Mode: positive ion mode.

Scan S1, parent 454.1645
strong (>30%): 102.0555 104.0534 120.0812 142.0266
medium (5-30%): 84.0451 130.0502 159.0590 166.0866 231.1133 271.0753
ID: Likely formula C20H27N3O7S ([M+H]+, ion C20H28N3O7S+). Class: Polypeptides. (p = 0.95). RT 665 s.
Annotated peaks: 84.0451 = C4H6NO+; 102.0555 = C4H8NO2+; 104.0534 = C4H10NS+; 120.0812 = C8H10N+; 130.0502 = C5H8NO3+; 142.0266 = C6H6O4+•; 159.0590 = C6H11N2OS+; 166.0866 = C9H12NO2+; 231.1133 = C13H15N2O2+
Candidates for C20H27N3O7S [M+H]+, with the chance of each: CSCCC(NC=O)C(=O)NC(CCC(=O)O)C(=O)NC(Cc1ccccc1)C(=O)O (in silico): 0.21; something else: 0.79

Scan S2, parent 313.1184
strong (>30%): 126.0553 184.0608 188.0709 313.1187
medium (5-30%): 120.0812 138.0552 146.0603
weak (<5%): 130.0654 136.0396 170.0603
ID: Likely formula C17H16N2O4 ([M+H]+, ion C17H17N2O4+). (p = 1.00). RT 576 s.
Annotated peaks: 120.0812 = C8H10N+; 126.0553 = C6H8NO2+; 130.0654 = C9H8N+; 136.0396 = C7H6NO2+; 138.0552 = C7H8NO2+; 146.0603 = C9H8NO+; 170.0603 = C11H8NO+; 184.0608 = C8H10NO4+; 188.0709 = C11H10NO2+; 313.1187 = precursor
Candidates for C17H16N2O4 [M+H]+, with the chance of each: Calipyridone C, Cc1cc(O)cc(=O)n1C(Cc1c[nH]c2ccccc12)C(=O)O: 0.50; 2-(2,6-dihydroxyanilino)-3-(1H-indol-3-yl)propanoic acid, O=C(O)C(Cc1c[nH]c2ccccc12)Nc1c(O)cccc1O: 0.03; something else: 0.47

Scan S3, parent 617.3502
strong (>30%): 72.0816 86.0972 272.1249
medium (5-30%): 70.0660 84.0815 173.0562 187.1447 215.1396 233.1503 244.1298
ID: The ion is C27H49N6O10+. (p = 0.93). RT 583 s.
Annotated peaks: 70.0660 = C4H8N+; 72.0816 = C4H10N+; 84.0815 = C5H10N+; 86.0972 = C5H12N+; 173.0562 = C6H9N2O4+; 187.1447 = C9H19N2O2+; 215.1396 = C10H19N2O3+; 233.1503 = C10H21N2O4+; 244.1298 = C10H18N3O4+; 272.1249 = C11H18N3O5+

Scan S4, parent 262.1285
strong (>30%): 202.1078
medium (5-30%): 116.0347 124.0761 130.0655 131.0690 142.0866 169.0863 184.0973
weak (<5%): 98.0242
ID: Likely formula C11H19NO6 ([M+H]+, ion C11H20NO6+). Class: Carboxylic acids and derivatives. (p = 0.97). RT 586 s.
Annotated peaks: 98.0242 = C4H4NO2+; 116.0347 = C4H6NO3+; 124.0761 = C7H10NO+; 130.0655 = C9H8N+; 142.0866 = C7H12NO2+; 169.0863 = C9H13O3+ loss of C2H7NO3; 184.0973 = C9H14NO3+ loss of C2H6O3; 202.1078 = C9H16NO4+ loss of C2H4O2
Candidates for C11H19NO6 [M+H]+, with the chance of each: CC(=O)OCC(C)(C)C(O)C(=O)NCCC(=O)O (in silico): 0.15; CC(=O)OC(=O)CCNC(=O)C(O)C(C)(C)CO: 0.04; something else: 0.81

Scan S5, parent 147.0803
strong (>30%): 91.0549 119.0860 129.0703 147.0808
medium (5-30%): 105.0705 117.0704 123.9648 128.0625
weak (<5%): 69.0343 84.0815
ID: The ion is C10H11O+. Class: Benzene and substituted derivatives. (p = 1.00). RT 650 s.
Annotated peaks: 69.0343 = C4H5O+ loss of C6H6; 91.0549 = C7H7+ loss of C3H4O; 105.0705 = C8H9+ loss of C2H2O; 117.0704 = C9H9+ loss of CH2O; 119.0860 = C9H11+ loss of CO; 129.0703 = C10H9+ loss of H2O; 147.0808 = precursor

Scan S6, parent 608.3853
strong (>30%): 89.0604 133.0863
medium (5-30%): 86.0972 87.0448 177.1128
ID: The ion is C26H58NO14+. Class: Organooxygen compounds. (p = 0.99). RT 600 s.
Annotated peaks: 87.0448 = C4H7O2+; 89.0604 = C4H9O2+; 133.0863 = C6H13O3+; 177.1128 = C8H17O4+

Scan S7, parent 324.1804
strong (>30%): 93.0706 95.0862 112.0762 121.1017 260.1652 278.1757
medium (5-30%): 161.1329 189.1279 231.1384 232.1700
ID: Likely formula C17H25NO5 ([M+H]+, ion C17H26NO5+). (p = 0.72). RT 651 s.
Annotated peaks: 93.0706 = C7H9+; 95.0862 = C7H11+; 112.0762 = C6H10NO+; 121.1017 = C9H13+; 161.1329 = C12H17+; 189.1279 = C13H17O+; 231.1384 = C15H19O2+ loss of C2H7NO3; 232.1700 = C15H22NO+ loss of C2H4O4; 260.1652 = C16H22NO2+ loss of CH2O2 + H2O; 278.1757 = C16H24NO3+ loss of CH2O2

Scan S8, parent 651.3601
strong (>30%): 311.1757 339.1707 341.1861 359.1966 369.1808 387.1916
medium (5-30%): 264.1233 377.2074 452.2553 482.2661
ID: Likely formula C32H50N4O10 ([M+H]+, ion C32H51N4O10+). Class: Carboxylic acids and derivatives. (p = 0.92). RT 588 s.
Annotated peaks: 264.1233 = C14H18NO4+; 311.1757 = C19H23N2O2+; 339.1707 = C20H23N2O3+; 341.1861 = C20H25N2O3+; 359.1966 = C20H27N2O4+; 369.1808 = C21H25N2O4+; 377.2074 = C20H29N2O5+; 387.1916 = C21H27N2O5+; 452.2553 = C23H36N2O7+•; 482.2661 = C24H38N2O8+•
Candidates for C32H50N4O10 [M+H]+, with the chance of each: CC(C)CC(NC(=O)C(Cc1ccccc1)NCC(=O)C(O)C(O)C(O)CO)C(=O)NC(CC(C)C)C(=O)N1CCCC1C(=O)O (in silico): 0.18; something else: 0.82

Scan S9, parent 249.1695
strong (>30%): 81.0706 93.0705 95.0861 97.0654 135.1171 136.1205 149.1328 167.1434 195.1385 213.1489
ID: The ion is C12H25O5+. (p = 1.00). RT 600 s.
Annotated peaks: 81.0706 = C6H9+; 93.0705 = C7H9+; 95.0861 = C7H11+; 97.0654 = C6H9O+; 135.1171 = C10H15+; 149.1328 = C11H17+; 167.1434 = C11H19O+ loss of CH6O4; 195.1385 = C12H19O2+ loss of 3 H2O; 213.1489 = C12H21O3+ loss of 2 H2O

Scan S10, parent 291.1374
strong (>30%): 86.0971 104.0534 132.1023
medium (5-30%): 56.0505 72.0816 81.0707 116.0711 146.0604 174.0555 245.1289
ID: Likely formula C12H22N2O4S ([M+H]+, ion C12H23N2O4S+). Class: Carboxylic acids and derivatives. (p = 0.98). RT 657 s.
Annotated peaks: 56.0505 = C3H6N+; 72.0816 = C4H10N+; 81.0707 = C6H9+; 86.0971 = C5H12N+; 104.0534 = C4H10NS+; 116.0711 = C5H10NO2+; 132.1023 = C6H14NO2+; 146.0604 = C9H8NO+

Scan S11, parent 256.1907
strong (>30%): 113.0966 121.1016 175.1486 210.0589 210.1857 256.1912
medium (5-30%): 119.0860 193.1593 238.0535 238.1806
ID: Likely formula C14H25NO3 ([M+H]+, ion C14H26NO3+). (p = 0.82). RT 597 s.
Annotated peaks: 113.0966 = C7H13O+; 119.0860 = C9H11+; 121.1016 = C9H13+; 175.1486 = C13H19+ loss of CH7NO3; 193.1593 = C13H21O+ loss of CH5NO2; 210.1857 = C13H24NO+ loss of CH2O2; 238.1806 = C14H24NO2+ loss of H2O; 256.1912 = precursor

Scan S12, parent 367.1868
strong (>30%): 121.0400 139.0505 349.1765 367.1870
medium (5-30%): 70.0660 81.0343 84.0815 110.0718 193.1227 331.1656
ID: Tentative composition C18H27N2O6+. (p = 0.63). RT 576 s.
Annotated peaks: 70.0660 = C4H8N+; 81.0343 = C5H5O+; 84.0815 = C5H10N+; 121.0400 = C6H5N2O+; 139.0505 = C6H7N2O2+; 193.1227 = C12H17O2+; 331.1656 = C18H23N2O4+ loss of 2 H2O; 349.1765 = C18H25N2O5+ loss of H2O; 367.1870 = precursor

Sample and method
Organism: Mus musculus
Instrument: Q-Exactive
Study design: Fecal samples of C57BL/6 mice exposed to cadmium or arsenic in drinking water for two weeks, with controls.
Strain: C57BL/6
Time: 2 weeks exposure
Medium: drinking water
Method: nanoLC Q-Exactive positive DDA
Material: feces
Data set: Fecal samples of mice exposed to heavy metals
